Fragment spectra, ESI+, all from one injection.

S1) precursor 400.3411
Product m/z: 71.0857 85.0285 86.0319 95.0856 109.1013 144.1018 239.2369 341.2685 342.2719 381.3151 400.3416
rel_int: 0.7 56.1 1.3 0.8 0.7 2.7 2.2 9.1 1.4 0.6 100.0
ann: - [C4H5O2+] - - - [C7H14NO2+] [C16H31O+] [C20H37O4+] - - [precursor]
acylcarnitine; CAR 16:0; C23H45NO4; [M+H]+. RT 17.9 min. Collision energy 25.

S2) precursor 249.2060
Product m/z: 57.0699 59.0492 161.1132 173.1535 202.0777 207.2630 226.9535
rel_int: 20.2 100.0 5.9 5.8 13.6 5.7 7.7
ann: [C4H9+] [C3H7O+] - [C10H21O2+] - - -
Ion C13H29O4+, likely [M+H]+ of C13H28O4; structure open. Likely class: Organooxygen compounds. (p = 0.96). RT 18.0 min. Collision energy 25.
Structure candidates for C13H28O4 [M+H]+, most likely first: Tri(propylene glycol) butyl ether, CCCCOCC(C)OCC(C)OCC(C)O: 11%; 2-[2-(2-butoxypropoxy)propoxy]propan-1-ol, CCCCOC(C)COC(C)COC(C)CO: 4%; 3-[3-(3-butoxypropoxy)propoxy]propan-1-ol, CCCCOCCCOCCCOCCCO: 3%; other: 82%

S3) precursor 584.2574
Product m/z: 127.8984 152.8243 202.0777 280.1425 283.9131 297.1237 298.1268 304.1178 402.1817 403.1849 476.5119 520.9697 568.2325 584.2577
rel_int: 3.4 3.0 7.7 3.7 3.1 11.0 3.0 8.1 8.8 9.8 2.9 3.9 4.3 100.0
No annotation. RT 18.0 min. Collision energy 25.

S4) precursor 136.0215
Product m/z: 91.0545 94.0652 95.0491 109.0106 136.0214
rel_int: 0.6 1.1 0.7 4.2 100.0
ann: - - - [C6H5S+] [precursor]
The ion is C7H6NS+. (p = 0.97). RT 18.1 min. Collision energy 25.

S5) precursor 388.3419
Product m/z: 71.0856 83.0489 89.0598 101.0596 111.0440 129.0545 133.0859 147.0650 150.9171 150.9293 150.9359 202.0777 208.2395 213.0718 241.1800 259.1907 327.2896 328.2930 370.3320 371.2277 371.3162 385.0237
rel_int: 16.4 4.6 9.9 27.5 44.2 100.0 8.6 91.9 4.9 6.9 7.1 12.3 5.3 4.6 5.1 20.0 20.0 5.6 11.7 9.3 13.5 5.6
ann: [C5H11+] [C5H7O+] - [C5H9O2+] [C6H7O2+] [C6H9O3+] - [C6H11O4+] - - - - - - - [C14H27O4+] [C20H39O3+] - [C22H44NO3+] - [C22H43O4+] -
The ion is C22H46NO4+. Likely class: Fatty Acyls. (p = 1.00). RT 18.3 min. Collision energy 25.

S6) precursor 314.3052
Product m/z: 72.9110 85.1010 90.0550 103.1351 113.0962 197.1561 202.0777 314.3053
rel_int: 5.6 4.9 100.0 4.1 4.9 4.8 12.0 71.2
ann: - [C6H13+] [C3H8NO2+] - [C7H13O+] - - [precursor]
The ion is C19H40NO2+. (p = 0.98). RT 18.3 min. Collision energy 25.

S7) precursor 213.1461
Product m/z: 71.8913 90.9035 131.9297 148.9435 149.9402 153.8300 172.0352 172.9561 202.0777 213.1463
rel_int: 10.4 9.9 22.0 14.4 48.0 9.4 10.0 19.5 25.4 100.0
No confident match or formula. RT 18.4 min. Collision energy 25.

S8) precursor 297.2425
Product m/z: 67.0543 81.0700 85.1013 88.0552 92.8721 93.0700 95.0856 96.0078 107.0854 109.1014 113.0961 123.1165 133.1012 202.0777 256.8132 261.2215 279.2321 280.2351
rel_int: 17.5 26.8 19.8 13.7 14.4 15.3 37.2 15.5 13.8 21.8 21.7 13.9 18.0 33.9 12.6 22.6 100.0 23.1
ann: [C5H7+] [C6H9+] [C6H13+] - - [C7H9+] [C7H11+] - [C8H11+] [C8H13+] [C7H13O+] [C9H15+] [C10H13+] - - [C18H29O+] [C18H31O2+] -
The ion is C18H33O3+. (p = 0.99). RT 18.4 min. Collision energy 25.

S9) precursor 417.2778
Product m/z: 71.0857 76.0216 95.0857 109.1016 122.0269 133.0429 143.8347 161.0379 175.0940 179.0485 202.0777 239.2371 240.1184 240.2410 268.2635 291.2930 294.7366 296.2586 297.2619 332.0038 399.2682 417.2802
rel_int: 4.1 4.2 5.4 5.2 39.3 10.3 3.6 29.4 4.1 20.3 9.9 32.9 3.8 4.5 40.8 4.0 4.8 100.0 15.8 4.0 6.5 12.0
ann: [C5H11+] [C2H6NS+] [C7H11+] [C8H13+] [C3H8NO2S+] [C4H9N2OS+] - - - - - [C16H31O+] - - [C17H34NO+] - - [C18H34NO2+] - - [C21H39N2O3S+] [precursor]
Ion C21H41N2O4S+, likely [M+H]+ of C21H40N2O4S; structure open. Likely class: Carboxylic acids and derivatives. (p = 0.96). RT 18.6 min. Collision energy 25.

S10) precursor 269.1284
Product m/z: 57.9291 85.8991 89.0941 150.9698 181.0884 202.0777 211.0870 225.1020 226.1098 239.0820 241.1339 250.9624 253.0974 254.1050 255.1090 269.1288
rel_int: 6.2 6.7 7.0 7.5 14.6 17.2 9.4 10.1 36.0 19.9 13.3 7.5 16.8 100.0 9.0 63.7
ann: - - - - [C13H11N+•] - [C13H11N2O+] [C14H13N2O+] [C14H14N2O+•] [C14H11N2O2+] [C15H17N2O+] - [C15H13N2O2+] [C15H14N2O2+•] - [precursor]
Ion C16H17N2O2+, likely [M+H]+ of C16H16N2O2; structure open. (p = 0.90). RT 18.8 min. Collision energy 25.
Structure candidates for C16H16N2O2 [M+H]+, most likely first: C=C1C=C(C)c2cc3c(C)cc(O)nc3c(O)c2N1C: 8%; CC1=CC(C)N2C(=O)C3=C4C(C)=CC(C)N4C(=O)C3=C12: 8%; CC1=C(C)CC2=C(C1)C(=O)c1nc(C)c(C)nc1C2=O: 8%; CC1(C)C(=O)Nc2cc3c4c([nH]c3cc21)C(=O)CCC4 (in silico): 3%; other: 73%

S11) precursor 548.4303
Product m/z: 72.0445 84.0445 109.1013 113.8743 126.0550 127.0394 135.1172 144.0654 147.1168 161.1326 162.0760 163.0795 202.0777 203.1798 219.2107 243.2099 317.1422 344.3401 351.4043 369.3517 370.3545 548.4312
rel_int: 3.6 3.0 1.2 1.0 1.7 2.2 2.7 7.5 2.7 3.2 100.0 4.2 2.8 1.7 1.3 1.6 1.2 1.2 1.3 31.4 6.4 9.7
ann: - - - - - - - [C6H10NO3+] - - [C6H12NO4+] - - - - - - - - [C27H45+] - [precursor]
The ion is C33H58NO5+. Likely class: Steroids and steroid derivatives. (p = 0.92). RT 18.9 min. Collision energy 25.

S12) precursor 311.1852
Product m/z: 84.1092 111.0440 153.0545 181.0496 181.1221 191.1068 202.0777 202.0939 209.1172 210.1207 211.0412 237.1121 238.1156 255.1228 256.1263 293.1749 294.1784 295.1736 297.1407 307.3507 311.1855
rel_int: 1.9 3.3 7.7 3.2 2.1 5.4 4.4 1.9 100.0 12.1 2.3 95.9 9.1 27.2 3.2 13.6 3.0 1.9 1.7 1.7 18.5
ann: - - [C8H9O3+] - - [C12H15O2+] - - [C12H17O3+] - - [C13H17O4+] - [C13H19O5+] - [C17H25O4+] - - - - [precursor]
Tentative composition C17H27O5+. (p = 0.83). RT 19.0 min. Collision energy 25.

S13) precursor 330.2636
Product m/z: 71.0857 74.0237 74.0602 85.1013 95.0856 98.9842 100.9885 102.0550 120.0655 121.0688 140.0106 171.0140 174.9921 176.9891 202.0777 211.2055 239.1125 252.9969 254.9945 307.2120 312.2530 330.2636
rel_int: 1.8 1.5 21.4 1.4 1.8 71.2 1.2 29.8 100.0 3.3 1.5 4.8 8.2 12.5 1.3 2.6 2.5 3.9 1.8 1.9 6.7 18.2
ann: - - [C3H8NO+] - - - - [C4H8NO2+] [C4H10NO3+] - - - - - - - - - - - [C18H34NO3+] [precursor]
Ion C18H36NO4+, likely [M+H]+ of C18H35NO4; structure open. Likely class: Carboxylic acids and derivatives. (p = 0.91). RT 19.0 min. Collision energy 25.
Structure candidates for C18H35NO4 [M+H]+, most likely first: 2-[2-hydroxyethyl(tetradecanoyl)amino]acetic acid, CCCCCCCCCCCCCC(=O)N(CCO)CC(=O)O: 43%; Thr-C14:0, CCCCCCCCCCCCCC(=O)NC(C(=O)O)C(C)O: 5%; other: 52%

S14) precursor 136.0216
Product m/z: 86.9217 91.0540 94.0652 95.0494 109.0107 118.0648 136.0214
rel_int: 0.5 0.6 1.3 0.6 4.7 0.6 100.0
ann: - - - - [C6H5S+] - [precursor]
The ion is C7H6NS+. (p = 0.97). RT 19.2 min. Collision energy 25.

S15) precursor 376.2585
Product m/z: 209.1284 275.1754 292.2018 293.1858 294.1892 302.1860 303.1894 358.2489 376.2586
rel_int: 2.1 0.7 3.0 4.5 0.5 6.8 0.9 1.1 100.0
ann: [C11H17N2O2+] [C16H23N2O2+] [C16H26N3O2+] [C16H25N2O3+] - [C17H24N3O2+] - [C21H32N3O2+] [precursor]
The ion is C21H34N3O3+. Likely class: Benzene and substituted derivatives. (p = 0.93). RT 19.3 min. Collision energy 25.

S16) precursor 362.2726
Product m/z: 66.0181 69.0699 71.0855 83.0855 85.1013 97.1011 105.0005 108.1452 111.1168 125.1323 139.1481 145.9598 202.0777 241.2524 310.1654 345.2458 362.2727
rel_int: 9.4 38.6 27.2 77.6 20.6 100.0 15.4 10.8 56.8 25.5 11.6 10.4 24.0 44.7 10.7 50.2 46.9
ann: - [C5H9+] [C5H11+] [C6H11+] [C6H13+] [C7H13+] [C3H5O2S+] - [C8H15+] [C9H17+] [C10H19+] - - [C16H33O+] - [C19H37O3S+] [precursor]
The ion is C19H40NO3S+. Likely class: Carboxylic acids and derivatives. (p = 0.91). RT 19.3 min. Collision energy 25.

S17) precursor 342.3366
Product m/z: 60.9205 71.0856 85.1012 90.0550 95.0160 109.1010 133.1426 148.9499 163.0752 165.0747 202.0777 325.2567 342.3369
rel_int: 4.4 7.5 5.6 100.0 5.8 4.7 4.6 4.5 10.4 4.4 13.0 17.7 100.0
ann: - [C5H11+] [C6H13+] [C3H8NO2+] - [C8H13+] - - - - - - [precursor]
The ion is C21H44NO2+. (p = 0.93). RT 19.6 min. Collision energy 25.

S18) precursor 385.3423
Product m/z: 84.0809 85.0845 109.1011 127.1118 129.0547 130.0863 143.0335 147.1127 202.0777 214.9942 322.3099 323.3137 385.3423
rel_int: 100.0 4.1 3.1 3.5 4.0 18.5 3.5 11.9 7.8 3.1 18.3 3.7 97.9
ann: [C5H10N+] - - - [C6H9O3+] [C6H12NO2+] - [C6H15N2O2+] - - [C21H40NO+] - [precursor]
Ion C22H45N2O3+, likely [M+H]+ of C22H44N2O3; structure open. Likely class: Carboxylic acids and derivatives. (p = 0.97). RT 19.8 min. Collision energy 25.
Structure candidates for C22H44N2O3 [M+H]+, most likely first: 2-amino-6-(hexadecanoylamino)hexanoic acid, CCCCCCCCCCCCCCCC(=O)NCCCCC(N)C(=O)O: 18%; Lys-C16:0, CCCCCCCCCCCCCCCC(=O)NC(CCCCN)C(=O)O: 12%; other: 70%

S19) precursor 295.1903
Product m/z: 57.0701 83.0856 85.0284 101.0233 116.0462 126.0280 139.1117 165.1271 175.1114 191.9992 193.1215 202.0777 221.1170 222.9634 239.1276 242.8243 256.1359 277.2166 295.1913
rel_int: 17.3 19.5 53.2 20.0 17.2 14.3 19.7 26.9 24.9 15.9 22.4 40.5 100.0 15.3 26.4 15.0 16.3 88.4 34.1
ann: [C4H9+] [C6H11+] [C4H5O2+] [C4H5O3+] - - [C9H15O+] [C11H17O+] [C12H15O+] - [C12H17O2+] - [C13H17O3+] - [C13H19O4+] - - - [precursor]
The ion is C17H27O4+. (p = 0.97). RT 19.8 min. Collision energy 25.
Structure candidates for C17H26O4 [M+H]+, most likely first: 6-Gingerol, CCCCCC(O)CC(=O)CCc1ccc(O)c(OC)c1: 11%; other: 89%

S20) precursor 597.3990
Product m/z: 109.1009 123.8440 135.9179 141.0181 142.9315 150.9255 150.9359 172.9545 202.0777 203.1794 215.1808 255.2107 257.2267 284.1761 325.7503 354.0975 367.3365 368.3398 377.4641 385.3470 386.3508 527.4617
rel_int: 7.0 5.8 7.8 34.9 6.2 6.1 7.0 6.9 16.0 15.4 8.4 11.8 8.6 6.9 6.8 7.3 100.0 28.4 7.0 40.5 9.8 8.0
ann: [C8H13+] - - [C6H5O4+] - - - - - [C15H23+] - [C19H27+] [C19H29+] - - - [C27H43+] - - [C27H45O+] - -
Ion C33H57O9+, likely [M+H]+ of C33H56O9; structure open. Likely class: Steroids and steroid derivatives. (p = 0.91). RT 19.9 min. Collision energy 25.

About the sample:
Sample origin: Homo sapiens
MS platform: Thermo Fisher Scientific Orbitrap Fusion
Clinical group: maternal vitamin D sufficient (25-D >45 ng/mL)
Extract: methanol
Material: infant stool
Sample: chromatography: Reversed phase; Phenomenex Luna C18 (100 mm x 1 mm, 3-micron, 100 angstrom Pore); vitamin d status: High
Dataset: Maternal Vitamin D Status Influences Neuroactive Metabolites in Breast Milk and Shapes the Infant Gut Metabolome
